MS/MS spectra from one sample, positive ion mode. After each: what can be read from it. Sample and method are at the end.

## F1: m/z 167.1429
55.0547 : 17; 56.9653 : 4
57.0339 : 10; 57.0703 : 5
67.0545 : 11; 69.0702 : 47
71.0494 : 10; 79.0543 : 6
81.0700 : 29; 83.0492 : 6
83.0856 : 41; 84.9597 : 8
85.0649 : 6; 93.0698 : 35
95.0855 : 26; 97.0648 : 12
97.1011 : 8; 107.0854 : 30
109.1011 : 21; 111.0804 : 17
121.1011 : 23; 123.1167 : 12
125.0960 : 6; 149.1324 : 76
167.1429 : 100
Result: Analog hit: 12-Hydroxy lauric acid | O=C(O)CCCCCCCCCCCO | [M+H-2H2O]+ | delta -14.0157 | -CH2. Ion formula C11H19O+. RT = 4.5 min.
Peak assignments: 55.0547 C4H7+ loss of C7H12O | 57.0339 C3H5O+ loss of C8H14 | 57.0703 C4H9+ loss of C7H10O | 67.0545 C5H7+ loss of C6H12O | 69.0702 C5H9+ loss of C6H10O | 71.0494 C4H7O+ loss of C7H12 | 79.0543 C6H7+ loss of C5H12O | 81.0700 C6H9+ loss of C5H10O | 83.0492 C5H7O+ loss of C6H12 | 83.0856 C6H11+ loss of C5H8O | 85.0649 C5H9O+ loss of C6H10 | 93.0698 C7H9+ loss of C4H10O | 95.0855 C7H11+ loss of C4H8O | 97.0648 C6H9O+ loss of C5H10 | 97.1011 C7H13+ loss of C4H6O | 107.0854 C8H11+ loss of C3H8O | 109.1011 C8H13+ loss of C3H6O | 111.0804 C7H11O+ loss of C4H8 | 123.1167 C9H15+ loss of C2H4O | 125.0960 C8H13O+ loss of C3H6 | 149.1324 C11H17+ loss of H2O | 167.1429 precursor

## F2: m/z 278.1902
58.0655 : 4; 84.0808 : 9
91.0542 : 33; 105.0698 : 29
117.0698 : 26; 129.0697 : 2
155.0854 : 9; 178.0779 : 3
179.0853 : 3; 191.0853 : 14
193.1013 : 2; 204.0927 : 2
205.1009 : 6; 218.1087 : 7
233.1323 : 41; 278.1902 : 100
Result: [M+H]+ of Amitriptyline (C20H23N); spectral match. CN(C)CCC=C1c2ccccc2CCc2ccccc21. (Dibenzocycloheptenes). RT = 4.4 min.
Peak assignments: 58.0655 C3H8N+ dimethyliminium | 84.0808 C5H10N+ loss of C15H14 | 91.0542 C7H7+ benzyl/tropylium | 105.0698 C8H9+ loss of C12H15N | 117.0698 C9H9+ loss of C11H15N | 129.0697 C10H9+ loss of C10H15N | 155.0854 C12H11+ loss of C8H13N | 179.0853 C14H11+ loss of C6H13N | 191.0853 C15H11+ loss of C5H13N | 193.1013 C15H13+ loss of C5H11N | 205.1009 C16H13+ from *C=C1c2ccccc2CCc2ccccc21 | 218.1087 C17H14+• | 233.1323 C18H17+ loss of C2H7N | 278.1902 precursor

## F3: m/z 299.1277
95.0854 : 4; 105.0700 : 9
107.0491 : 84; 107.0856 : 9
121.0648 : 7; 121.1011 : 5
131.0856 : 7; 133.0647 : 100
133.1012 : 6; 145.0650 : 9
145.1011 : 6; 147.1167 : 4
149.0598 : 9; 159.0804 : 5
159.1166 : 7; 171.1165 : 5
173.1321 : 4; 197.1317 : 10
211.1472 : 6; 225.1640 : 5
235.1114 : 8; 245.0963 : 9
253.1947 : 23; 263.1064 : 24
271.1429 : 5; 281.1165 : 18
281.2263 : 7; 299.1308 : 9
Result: [M+H]+ of C18H18O4. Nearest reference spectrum Enterolactone, O=C1OCC(Cc2cccc(O)c2)C1Cc1cccc(O)c1; the fit is partial, so an isomer is as likely. Compound class: Furanoid lignans. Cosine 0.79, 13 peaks. RT = 4.3 min.
Peak assignments: 105.0700 C8H9+ loss of C10H10O4 | 107.0491 C7H7O+ loss of C11H12O3 | 121.0648 C8H9O+ loss of C10H10O3 | 133.0647 C9H9O+ loss of C9H10O3 | 145.0650 C10H9O+ loss of C8H10O3 | 149.0598 C9H9O2+ loss of C9H10O2 | 159.0804 C11H11O+ loss of C7H8O3 | 235.1114 C17H15O+ loss of CH2O2 + H2O | 245.0963 C18H13O+ loss of 3 H2O | 263.1064 C18H15O2+ loss of 2 H2O | 281.1165 C18H17O3+ loss of H2O | 299.1308 precursor

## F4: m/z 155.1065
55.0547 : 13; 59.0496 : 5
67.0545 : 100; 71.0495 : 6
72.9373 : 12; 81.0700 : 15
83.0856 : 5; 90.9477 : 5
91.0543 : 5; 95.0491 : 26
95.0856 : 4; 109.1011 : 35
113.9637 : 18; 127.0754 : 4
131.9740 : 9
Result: C9H15O2+; most likely C9H14O2 as [M+H]+. No structure assigned. RT = 4.4 min.
Peak assignments: 55.0547 C4H7+ loss of C5H8O2 | 59.0496 C3H7O+ loss of C6H8O | 67.0545 C5H7+ loss of C4H8O2 | 71.0495 C4H7O+ loss of C5H8O | 81.0700 C6H9+ loss of C3H6O2 | 83.0856 C6H11+ loss of C3H4O2 | 91.0543 C7H7+ loss of C2H8O2 | 95.0491 C6H7O+ loss of C3H8O | 95.0856 C7H11+ loss of C2H4O2 | 109.1011 C8H13+ loss of CH2O2 | 127.0754 C7H11O2+ loss of C2H4

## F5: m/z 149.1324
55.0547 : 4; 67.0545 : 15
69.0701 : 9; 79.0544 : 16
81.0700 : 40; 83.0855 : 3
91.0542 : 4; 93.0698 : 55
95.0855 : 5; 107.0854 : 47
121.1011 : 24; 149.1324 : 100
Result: Ion formula C11H17+; adduct and structure open. RT = 4.4 min.
Peak assignments: 55.0547 C4H7+ loss of C7H10 | 67.0545 C5H7+ loss of C6H10 | 69.0701 C5H9+ loss of C6H8 | 79.0544 C6H7+ loss of C5H10 | 81.0700 C6H9+ loss of C5H8 | 83.0855 C6H11+ loss of C5H6 | 91.0542 C7H7+ loss of C4H10 | 93.0698 C7H9+ loss of C4H8 | 95.0855 C7H11+ loss of C4H6 | 107.0854 C8H11+ loss of C3H6 | 149.1324 precursor

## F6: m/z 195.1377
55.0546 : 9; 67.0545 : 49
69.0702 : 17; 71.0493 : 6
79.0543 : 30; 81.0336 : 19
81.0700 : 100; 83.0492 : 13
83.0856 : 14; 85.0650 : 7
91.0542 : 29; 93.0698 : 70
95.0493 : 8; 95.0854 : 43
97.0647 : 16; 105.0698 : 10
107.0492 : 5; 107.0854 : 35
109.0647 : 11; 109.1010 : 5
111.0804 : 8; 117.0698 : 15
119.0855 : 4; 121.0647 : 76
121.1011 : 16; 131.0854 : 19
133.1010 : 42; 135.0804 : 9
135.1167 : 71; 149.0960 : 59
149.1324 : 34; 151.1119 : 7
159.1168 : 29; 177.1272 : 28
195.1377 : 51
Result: Ion formula C12H19O2+; adduct and structure open. RT = 4.4 min.
Peak assignments: 55.0546 C4H7+ loss of C8H12O2 | 67.0545 C5H7+ loss of C7H12O2 | 69.0702 C5H9+ loss of C7H10O2 | 71.0493 C4H7O+ loss of C8H12O | 79.0543 C6H7+ loss of C6H12O2 | 81.0336 C5H5O+ loss of C7H14O | 81.0700 C6H9+ loss of C6H10O2 | 83.0492 C5H7O+ loss of C7H12O | 83.0856 C6H11+ loss of C6H8O2 | 85.0650 C5H9O+ loss of C7H10O | 91.0542 C7H7+ loss of C5H12O2 | 93.0698 C7H9+ loss of C5H10O2 | 95.0493 C6H7O+ loss of C6H12O | 95.0854 C7H11+ loss of C5H8O2 | 97.0647 C6H9O+ loss of C6H10O | 105.0698 C8H9+ loss of C4H10O2 | 107.0492 C7H7O+ loss of C5H12O | 107.0854 C8H11+ loss of C4H8O2 | 109.0647 C7H9O+ loss of C5H10O | 109.1010 C8H13+ loss of C4H6O2 | 111.0804 C7H11O+ loss of C5H8O | 117.0698 C9H9+ loss of C3H10O2 | 119.0855 C9H11+ loss of C3H8O2 | 121.0647 C8H9O+ loss of C4H10O | 131.0854 C10H11+ loss of C2H8O2 | 135.0804 C9H11O+ loss of C3H8O | 149.0960 C10H13O+ loss of C2H6O | 149.1324 C11H17+ loss of CH2O2 | 151.1119 C10H15O+ loss of C2H4O | 159.1168 C12H15+ loss of 2 H2O | 177.1272 C12H17O+ loss of H2O | 195.1377 precursor

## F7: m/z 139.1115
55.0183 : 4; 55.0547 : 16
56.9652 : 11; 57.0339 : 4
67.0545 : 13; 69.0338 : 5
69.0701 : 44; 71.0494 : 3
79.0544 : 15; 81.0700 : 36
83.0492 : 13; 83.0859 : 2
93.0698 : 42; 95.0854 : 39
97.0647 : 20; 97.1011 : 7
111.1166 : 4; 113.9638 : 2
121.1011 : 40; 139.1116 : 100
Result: Ion formula C9H15O+; adduct and structure open. RT = 4.3 min.
Peak assignments: 55.0183 C3H3O+ loss of C6H12 | 55.0547 C4H7+ loss of C5H8O | 57.0339 C3H5O+ loss of C6H10 | 67.0545 C5H7+ loss of C4H8O | 69.0338 C4H5O+ loss of C5H10 | 69.0701 C5H9+ loss of C4H6O | 71.0494 C4H7O+ loss of C5H8 | 79.0544 C6H7+ loss of C3H8O | 81.0700 C6H9+ loss of C3H6O | 83.0492 C5H7O+ loss of C4H8 | 83.0859 C6H11+ loss of C3H4O | 93.0698 C7H9+ loss of C2H6O | 95.0854 C7H11+ loss of C2H4O | 97.0647 C6H9O+ loss of C3H6 | 97.1011 C7H13+ loss of C2H2O | 111.1166 C8H15+ loss of CO | 139.1116 precursor

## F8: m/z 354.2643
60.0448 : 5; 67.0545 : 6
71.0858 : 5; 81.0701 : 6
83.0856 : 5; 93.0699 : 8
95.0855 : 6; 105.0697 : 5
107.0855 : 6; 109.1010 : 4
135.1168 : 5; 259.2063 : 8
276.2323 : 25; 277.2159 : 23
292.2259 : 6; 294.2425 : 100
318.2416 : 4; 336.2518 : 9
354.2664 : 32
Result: Ion formula C20H36NO4+; adduct and structure open. RT = 4.3 min.
Peak assignments: 60.0448 C2H6NO+ | 67.0545 C5H7+ | 71.0858 C5H11+ | 81.0701 C6H9+ | 83.0856 C6H11+ | 93.0699 C7H9+ | 95.0855 C7H11+ | 105.0697 C8H9+ | 107.0855 C8H11+ | 109.1010 C8H13+ | 259.2063 C18H27O+ loss of C2H9NO3 | 276.2323 C18H30NO+ loss of C2H6O3 | 277.2159 C18H29O2+ loss of C2H7NO2 | 292.2259 C18H30NO2+ loss of C2H6O2 | 294.2425 C18H32NO2+ loss of C2H4O2 | 318.2416 C20H32NO2+ loss of 2 H2O | 354.2664 precursor

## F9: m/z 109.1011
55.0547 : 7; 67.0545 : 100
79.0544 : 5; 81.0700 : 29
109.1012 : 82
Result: Ion formula C8H13+; adduct and structure open. RT = 4.4 min.
Peak assignments: 55.0547 C4H7+ loss of C4H6 | 67.0545 C5H7+ loss of C3H6 | 79.0544 C6H7+ loss of C2H6 | 81.0700 C6H9+ loss of C2H4 | 109.1012 precursor

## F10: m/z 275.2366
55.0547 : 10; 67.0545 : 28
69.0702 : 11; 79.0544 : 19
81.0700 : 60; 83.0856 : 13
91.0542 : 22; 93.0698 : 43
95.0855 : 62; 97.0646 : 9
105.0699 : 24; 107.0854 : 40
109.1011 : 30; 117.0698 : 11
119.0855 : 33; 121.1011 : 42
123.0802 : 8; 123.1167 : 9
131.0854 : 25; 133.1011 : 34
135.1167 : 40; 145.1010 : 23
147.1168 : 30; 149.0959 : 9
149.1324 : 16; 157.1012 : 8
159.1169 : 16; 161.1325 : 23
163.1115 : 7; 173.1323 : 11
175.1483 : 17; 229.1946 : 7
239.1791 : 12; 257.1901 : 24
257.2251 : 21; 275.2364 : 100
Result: Ion formula C19H31O+; adduct and structure open. RT = 4.3 min.
Peak assignments: 55.0547 C4H7+ | 67.0545 C5H7+ | 69.0702 C5H9+ | 79.0544 C6H7+ loss of C13H24O | 81.0700 C6H9+ loss of C13H22O | 83.0856 C6H11+ loss of C13H20O | 91.0542 C7H7+ loss of C12H24O | 93.0698 C7H9+ loss of C12H22O | 95.0855 C7H11+ loss of C12H20O | 97.0646 C6H9O+ loss of C13H22 | 105.0699 C8H9+ loss of C11H22O | 107.0854 C8H11+ loss of C11H20O | 109.1011 C8H13+ loss of C11H18O | 117.0698 C9H9+ loss of C10H22O | 119.0855 C9H11+ loss of C10H20O | 123.0802 C8H11O+ loss of C11H20 | 123.1167 C9H15+ loss of C10H16O | 131.0854 C10H11+ loss of C9H20O | 145.1010 C11H13+ loss of C8H18O | 149.0959 C10H13O+ loss of C9H18 | 149.1324 C11H17+ loss of C8H14O | 159.1169 C12H15+ loss of C7H16O | 161.1325 C12H17+ loss of C7H14O | 163.1115 C11H15O+ loss of C8H16 | 173.1323 C13H17+ loss of C6H14O | 175.1483 C13H19+ loss of C6H12O | 229.1946 C17H25+ loss of C2H6O | 275.2364 precursor

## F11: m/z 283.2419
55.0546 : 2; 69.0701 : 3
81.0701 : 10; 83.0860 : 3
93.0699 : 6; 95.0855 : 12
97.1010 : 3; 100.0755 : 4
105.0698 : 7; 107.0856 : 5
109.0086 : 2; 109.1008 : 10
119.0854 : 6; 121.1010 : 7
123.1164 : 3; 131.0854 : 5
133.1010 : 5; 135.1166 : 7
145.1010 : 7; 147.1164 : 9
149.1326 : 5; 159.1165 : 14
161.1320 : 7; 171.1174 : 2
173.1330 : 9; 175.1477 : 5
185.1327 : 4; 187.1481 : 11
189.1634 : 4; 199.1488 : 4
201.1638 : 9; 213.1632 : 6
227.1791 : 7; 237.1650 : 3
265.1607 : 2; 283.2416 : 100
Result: Ion formula C21H31+; adduct and structure open. RT = 4.3 min.
Peak assignments: 55.0546 C4H7+ | 69.0701 C5H9+ | 81.0701 C6H9+ | 83.0860 C6H11+ | 93.0699 C7H9+ loss of C14H22 | 95.0855 C7H11+ loss of C14H20 | 97.1010 C7H13+ loss of C14H18 | 105.0698 C8H9+ loss of C13H22 | 107.0856 C8H11+ loss of C13H20 | 109.1008 C8H13+ loss of C13H18 | 119.0854 C9H11+ loss of C12H20 | 123.1164 C9H15+ loss of C12H16 | 131.0854 C10H11+ loss of C11H20 | 145.1010 C11H13+ loss of C10H18 | 149.1326 C11H17+ loss of C10H14 | 159.1165 C12H15+ loss of C9H16 | 161.1320 C12H17+ loss of C9H14 | 171.1174 C13H15+ loss of C8H16 | 173.1330 C13H17+ loss of C8H14 | 175.1477 C13H19+ loss of C8H12 | 185.1327 C14H17+ loss of C7H14 | 187.1481 C14H19+ loss of C7H12 | 189.1634 C14H21+ loss of C7H10 | 199.1488 C15H19+ loss of C6H12 | 201.1638 C15H21+ loss of C6H10 | 213.1632 C16H21+ loss of C5H10 | 227.1791 C17H23+ loss of C4H8 | 283.2416 precursor

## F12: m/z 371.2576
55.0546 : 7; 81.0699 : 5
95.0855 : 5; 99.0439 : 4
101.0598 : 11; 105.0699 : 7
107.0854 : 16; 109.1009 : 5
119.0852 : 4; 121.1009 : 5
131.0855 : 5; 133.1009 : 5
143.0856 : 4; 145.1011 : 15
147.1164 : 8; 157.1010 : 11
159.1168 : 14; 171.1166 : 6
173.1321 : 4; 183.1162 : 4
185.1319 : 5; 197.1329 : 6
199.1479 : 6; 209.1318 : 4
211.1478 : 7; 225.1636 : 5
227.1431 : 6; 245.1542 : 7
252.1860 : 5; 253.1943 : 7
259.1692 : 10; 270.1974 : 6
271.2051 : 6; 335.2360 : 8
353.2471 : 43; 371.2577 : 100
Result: Ion formula C24H35O3+; adduct and structure open. Likely class: Steroids and steroid derivatives. RT = 4.3 min.
Peak assignments: 55.0546 C4H7+ | 81.0699 C6H9+ | 95.0855 C7H11+ | 99.0439 C5H7O2+ | 101.0598 C5H9O2+ | 105.0699 C8H9+ | 107.0854 C8H11+ | 109.1009 C8H13+ | 119.0852 C9H11+ | 131.0855 C10H11+ | 143.0856 C11H11+ | 145.1011 C11H13+ | 157.1010 C12H13+ | 159.1168 C12H15+ | 171.1166 C13H15+ | 173.1321 C13H17+ loss of C11H18O3 | 183.1162 C14H15+ loss of C10H20O3 | 185.1319 C14H17+ loss of C10H18O3 | 197.1329 C15H17+ loss of C9H18O3 | 199.1479 C15H19+ loss of C9H16O3 | 209.1318 C16H17+ loss of C8H18O3 | 211.1478 C16H19+ loss of C8H16O3 | 225.1636 C17H21+ loss of C7H14O3 | 227.1431 C16H19O+ loss of C8H16O2 | 245.1542 C16H21O2+ loss of C8H14O | 253.1943 C19H25+ loss of C5H10O3 | 259.1692 C17H23O2+ loss of C7H12O | 270.1974 C19H26O+• | 271.2051 C19H27O+ loss of C5H8O2 | 335.2360 C24H31O+ loss of 2 H2O | 353.2471 C24H33O2+ loss of H2O | 371.2577 precursor

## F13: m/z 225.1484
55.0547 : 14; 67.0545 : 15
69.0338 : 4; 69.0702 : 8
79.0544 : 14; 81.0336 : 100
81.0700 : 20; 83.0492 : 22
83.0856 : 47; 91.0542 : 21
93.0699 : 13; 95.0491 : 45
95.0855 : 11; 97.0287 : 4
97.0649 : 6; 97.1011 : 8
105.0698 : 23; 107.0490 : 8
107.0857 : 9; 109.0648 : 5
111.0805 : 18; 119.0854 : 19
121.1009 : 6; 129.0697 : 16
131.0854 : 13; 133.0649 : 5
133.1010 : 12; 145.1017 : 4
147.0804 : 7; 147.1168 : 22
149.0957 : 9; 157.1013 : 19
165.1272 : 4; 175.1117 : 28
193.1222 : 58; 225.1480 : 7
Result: C13H21O3+; most likely C13H20O3 as [M+H]+. No structure assigned. RT = 4.5 min.
Peak assignments: 55.0547 C4H7+ loss of C9H14O3 | 67.0545 C5H7+ loss of C8H14O3 | 69.0338 C4H5O+ loss of C9H16O2 | 69.0702 C5H9+ loss of C8H12O3 | 79.0544 C6H7+ loss of C7H14O3 | 81.0336 C5H5O+ loss of C8H16O2 | 81.0700 C6H9+ loss of C7H12O3 | 83.0492 C5H7O+ loss of C8H14O2 | 83.0856 C6H11+ loss of C7H10O3 | 91.0542 C7H7+ loss of C6H14O3 | 93.0699 C7H9+ loss of C6H12O3 | 95.0491 C6H7O+ loss of C7H14O2 | 95.0855 C7H11+ loss of C6H10O3 | 97.0287 C5H5O2+ loss of C8H16O | 97.0649 C6H9O+ loss of C7H12O2 | 97.1011 C7H13+ loss of C6H8O3 | 105.0698 C8H9+ loss of C5H12O3 | 107.0490 C7H7O+ loss of C6H14O2 | 107.0857 C8H11+ loss of C5H10O3 | 109.0648 C7H9O+ loss of C6H12O2 | 111.0805 C7H11O+ loss of C6H10O2 | 119.0854 C9H11+ loss of C4H10O3 | 129.0697 C10H9+ loss of C3H12O3 | 131.0854 C10H11+ loss of C3H10O3 | 145.1017 C11H13+ loss of C2H8O3 | 147.0804 C10H11O+ loss of C3H10O2 | 149.0957 C10H13O+ loss of C3H8O2 | 157.1013 C12H13+ loss of CH8O3 | 165.1272 C11H17O+ loss of C2H4O2 | 175.1117 C12H15O+ loss of CH6O2 | 193.1222 C12H17O2+ loss of CH4O | 225.1480 precursor
Ranked candidates for C13H20O3 [M+H]+: methyl 8-(furan-2-yl)octanoate, COC(=O)CCCCCCCc1ccco1 (18%) | none of these (82%)

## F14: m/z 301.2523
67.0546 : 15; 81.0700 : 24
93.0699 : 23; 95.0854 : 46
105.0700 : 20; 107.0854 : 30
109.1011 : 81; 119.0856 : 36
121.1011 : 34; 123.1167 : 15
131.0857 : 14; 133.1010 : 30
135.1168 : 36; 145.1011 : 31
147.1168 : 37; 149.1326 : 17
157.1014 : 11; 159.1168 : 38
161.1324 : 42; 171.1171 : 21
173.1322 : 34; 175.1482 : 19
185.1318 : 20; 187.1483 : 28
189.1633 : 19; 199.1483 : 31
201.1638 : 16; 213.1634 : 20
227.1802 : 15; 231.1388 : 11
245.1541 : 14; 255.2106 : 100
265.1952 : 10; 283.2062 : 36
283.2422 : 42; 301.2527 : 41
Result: Ion formula probably C21H33O+. RT = 4.4 min.
Peak assignments: 67.0546 C5H7+ | 81.0700 C6H9+ | 93.0699 C7H9+ | 95.0854 C7H11+ | 105.0700 C8H9+ loss of C13H24O | 107.0854 C8H11+ loss of C13H22O | 109.1011 C8H13+ loss of C13H20O | 119.0856 C9H11+ loss of C12H22O | 123.1167 C9H15+ loss of C12H18O | 131.0857 C10H11+ loss of C11H22O | 145.1011 C11H13+ loss of C10H20O | 149.1326 C11H17+ loss of C10H16O | 157.1014 C12H13+ loss of C9H20O | 159.1168 C12H15+ loss of C9H18O | 161.1324 C12H17+ loss of C9H16O | 171.1171 C13H15+ loss of C8H18O | 173.1322 C13H17+ loss of C8H16O | 175.1482 C13H19+ loss of C8H14O | 185.1318 C14H17+ loss of C7H16O | 187.1483 C14H19+ loss of C7H14O | 189.1633 C14H21+ loss of C7H12O | 199.1483 C15H19+ loss of C6H14O | 201.1638 C15H21+ loss of C6H12O | 213.1634 C16H21+ loss of C5H12O | 227.1802 C17H23+ loss of C4H10O | 255.2106 C19H27+ loss of C2H6O | 283.2422 C21H31+ loss of H2O | 301.2527 precursor
Ranked candidates for C21H32O [M+H]+: Allylestrenol, C=CCC1(O)CCC2C3CCC4=CCCCC4C3CCC21C (15%) | CC(O)C1CCC2C3=CC=C4CCCCC4(C)C3CCC21C (8%) | C=C1CC23CCC4C(C)(CC=O)CCCC4(C)C2CCC1C3 (7%) | CC12CCCCC1=CCC1C2CCC2(C)C(CC=O)CCC12 (7%) | C=C1CC23CCC4C(C)(C)CCCC4(CC=O)C2CCC1C3 (4%) | none of these (59%)

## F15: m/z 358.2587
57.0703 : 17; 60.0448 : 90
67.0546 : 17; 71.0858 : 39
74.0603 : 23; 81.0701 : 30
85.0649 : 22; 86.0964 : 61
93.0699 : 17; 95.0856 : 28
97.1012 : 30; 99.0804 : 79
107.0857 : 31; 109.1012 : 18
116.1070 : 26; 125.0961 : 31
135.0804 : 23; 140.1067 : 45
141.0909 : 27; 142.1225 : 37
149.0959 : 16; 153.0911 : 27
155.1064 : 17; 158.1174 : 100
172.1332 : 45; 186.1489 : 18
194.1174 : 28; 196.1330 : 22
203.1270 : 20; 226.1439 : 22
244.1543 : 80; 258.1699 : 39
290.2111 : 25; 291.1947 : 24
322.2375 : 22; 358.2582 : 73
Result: Ion formula C19H36NO5+; adduct and structure open. RT = 4.3 min.
Peak assignments: 57.0703 C4H9+ | 60.0448 C2H6NO+ | 67.0546 C5H7+ | 71.0858 C5H11+ | 74.0603 C3H8NO+ | 81.0701 C6H9+ | 85.0649 C5H9O+ | 86.0964 C5H12N+ | 93.0699 C7H9+ | 95.0856 C7H11+ | 97.1012 C7H13+ | 99.0804 C6H11O+ | 107.0857 C8H11+ | 109.1012 C8H13+ | 116.1070 C6H14NO+ | 125.0961 C8H13O+ | 135.0804 C9H11O+ | 140.1067 C8H14NO+ | 141.0909 C8H13O2+ | 142.1225 C8H16NO+ | 149.0959 C10H13O+ | 153.0911 C9H13O2+ | 155.1064 C9H15O2+ | 158.1174 C8H16NO2+ | 172.1332 C9H18NO2+ loss of C10H18O3 | 186.1489 C10H20NO2+ loss of C9H16O3 | 194.1174 C11H16NO2+ loss of C8H20O3 | 196.1330 C11H18NO2+ loss of C8H18O3 | 203.1270 C10H19O4+ loss of C9H17NO | 226.1439 C12H20NO3+ loss of C7H16O2 | 244.1543 C12H22NO4+ loss of C7H14O | 258.1699 C13H24NO4+ loss of C6H12O | 290.2111 C18H28NO2+ loss of CH8O3 | 291.1947 C18H27O3+ loss of CH9NO2 | 322.2375 C19H32NO3+ loss of 2 H2O | 358.2582 precursor

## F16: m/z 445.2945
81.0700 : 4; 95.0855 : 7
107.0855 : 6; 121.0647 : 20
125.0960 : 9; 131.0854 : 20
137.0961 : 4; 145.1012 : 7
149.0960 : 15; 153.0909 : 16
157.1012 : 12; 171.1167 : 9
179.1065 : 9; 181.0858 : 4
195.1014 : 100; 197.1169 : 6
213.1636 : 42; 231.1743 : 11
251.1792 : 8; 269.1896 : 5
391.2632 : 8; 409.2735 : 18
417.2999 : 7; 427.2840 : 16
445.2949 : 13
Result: Ion formula C27H41O5+; adduct and structure open. RT = 4.4 min.
Peak assignments: 81.0700 C6H9+ | 95.0855 C7H11+ | 107.0855 C8H11+ | 121.0647 C8H9O+ | 125.0960 C8H13O+ | 131.0854 C10H11+ | 137.0961 C9H13O+ | 145.1012 C11H13+ | 149.0960 C10H13O+ | 153.0909 C9H13O2+ | 157.1012 C12H13+ | 171.1167 C13H15+ | 179.1065 C11H15O2+ | 181.0858 C10H13O3+ | 195.1014 C11H15O3+ | 197.1169 C11H17O3+ | 213.1636 C16H21+ | 231.1743 C16H23O+ | 251.1792 C19H23+ loss of C8H18O5 | 269.1896 C19H25O+ loss of C8H16O4 | 391.2632 C27H35O2+ loss of 3 H2O | 409.2735 C27H37O3+ loss of 2 H2O | 417.2999 C26H41O4+ loss of CO | 427.2840 C27H39O4+ loss of H2O | 445.2949 precursor

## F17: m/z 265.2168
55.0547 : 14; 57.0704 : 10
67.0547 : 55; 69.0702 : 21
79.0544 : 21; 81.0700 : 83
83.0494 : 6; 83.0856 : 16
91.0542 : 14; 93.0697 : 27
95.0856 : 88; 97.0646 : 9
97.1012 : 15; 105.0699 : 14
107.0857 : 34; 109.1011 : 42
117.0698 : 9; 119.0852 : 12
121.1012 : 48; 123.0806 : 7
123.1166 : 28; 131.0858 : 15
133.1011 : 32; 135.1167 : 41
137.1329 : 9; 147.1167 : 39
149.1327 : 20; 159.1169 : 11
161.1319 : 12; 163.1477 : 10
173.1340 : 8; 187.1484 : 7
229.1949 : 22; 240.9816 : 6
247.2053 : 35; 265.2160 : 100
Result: Ion formula C17H29O2+; adduct and structure open. Likely class: Fatty Acyls. RT = 4.5 min.
Peak assignments: 55.0547 C4H7+ | 57.0704 C4H9+ | 67.0547 C5H7+ loss of C12H22O2 | 69.0702 C5H9+ loss of C12H20O2 | 79.0544 C6H7+ loss of C11H22O2 | 81.0700 C6H9+ loss of C11H20O2 | 83.0494 C5H7O+ loss of C12H22O | 83.0856 C6H11+ loss of C11H18O2 | 91.0542 C7H7+ loss of C10H22O2 | 93.0697 C7H9+ loss of C10H20O2 | 95.0856 C7H11+ loss of C10H18O2 | 97.0646 C6H9O+ loss of C11H20O | 97.1012 C7H13+ loss of C10H16O2 | 105.0699 C8H9+ loss of C9H20O2 | 107.0857 C8H11+ loss of C9H18O2 | 109.1011 C8H13+ loss of C9H16O2 | 117.0698 C9H9+ loss of C8H20O2 | 119.0852 C9H11+ loss of C8H18O2 | 123.0806 C8H11O+ loss of C9H18O | 123.1166 C9H15+ loss of C8H14O2 | 131.0858 C10H11+ loss of C7H18O2 | 137.1329 C10H17+ loss of C7H12O2 | 149.1327 C11H17+ loss of C6H12O2 | 161.1319 C12H17+ loss of C5H12O2 | 163.1477 C12H19+ loss of C5H10O2 | 187.1484 C14H19+ loss of C3H10O2 | 229.1949 C17H25+ loss of 2 H2O | 247.2053 C17H27O+ loss of H2O | 265.2160 precursor

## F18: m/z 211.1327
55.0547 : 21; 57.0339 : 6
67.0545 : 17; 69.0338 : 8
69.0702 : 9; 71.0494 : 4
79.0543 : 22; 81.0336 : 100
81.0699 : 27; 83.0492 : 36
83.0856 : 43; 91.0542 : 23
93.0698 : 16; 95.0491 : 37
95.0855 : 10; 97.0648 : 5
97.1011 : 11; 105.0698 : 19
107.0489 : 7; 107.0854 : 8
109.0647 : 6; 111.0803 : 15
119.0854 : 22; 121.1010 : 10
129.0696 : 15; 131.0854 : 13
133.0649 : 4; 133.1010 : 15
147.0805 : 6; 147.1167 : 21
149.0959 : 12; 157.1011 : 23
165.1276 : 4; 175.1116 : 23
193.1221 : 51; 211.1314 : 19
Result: Ion formula C12H19O3+; adduct and structure open. RT = 4.2 min.
Peak assignments: 55.0547 C4H7+ loss of C8H12O3 | 57.0339 C3H5O+ loss of C9H14O2 | 67.0545 C5H7+ loss of C7H12O3 | 69.0338 C4H5O+ loss of C8H14O2 | 69.0702 C5H9+ loss of C7H10O3 | 71.0494 C4H7O+ loss of C8H12O2 | 79.0543 C6H7+ loss of C6H12O3 | 81.0336 C5H5O+ loss of C7H14O2 | 81.0699 C6H9+ loss of C6H10O3 | 83.0492 C5H7O+ loss of C7H12O2 | 83.0856 C6H11+ loss of C6H8O3 | 91.0542 C7H7+ loss of C5H12O3 | 93.0698 C7H9+ loss of C5H10O3 | 95.0491 C6H7O+ loss of C6H12O2 | 95.0855 C7H11+ loss of C5H8O3 | 97.0648 C6H9O+ loss of C6H10O2 | 97.1011 C7H13+ loss of C5H6O3 | 105.0698 C8H9+ loss of C4H10O3 | 107.0489 C7H7O+ loss of C5H12O2 | 107.0854 C8H11+ loss of C4H8O3 | 109.0647 C7H9O+ loss of C5H10O2 | 111.0803 C7H11O+ loss of C5H8O2 | 119.0854 C9H11+ loss of C3H8O3 | 129.0696 C10H9+ loss of C2H10O3 | 131.0854 C10H11+ loss of C2H8O3 | 133.0649 C9H9O+ loss of C3H10O2 | 147.0805 C10H11O+ loss of C2H8O2 | 149.0959 C10H13O+ loss of C2H6O2 | 157.1011 C12H13+ loss of 3 H2O | 165.1276 C11H17O+ loss of CH2O2 | 175.1116 C12H15O+ loss of 2 H2O | 193.1221 C12H17O2+ loss of H2O | 211.1314 precursor
Ranked candidates for C12H18O3 [M+H]+: 2-furan-octanoic acid, O=C(O)CCCCCCCc1ccco1 (35%) | none of these (65%)

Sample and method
Source given for the study: environmental samples
MS platform: Q Exactive
Method: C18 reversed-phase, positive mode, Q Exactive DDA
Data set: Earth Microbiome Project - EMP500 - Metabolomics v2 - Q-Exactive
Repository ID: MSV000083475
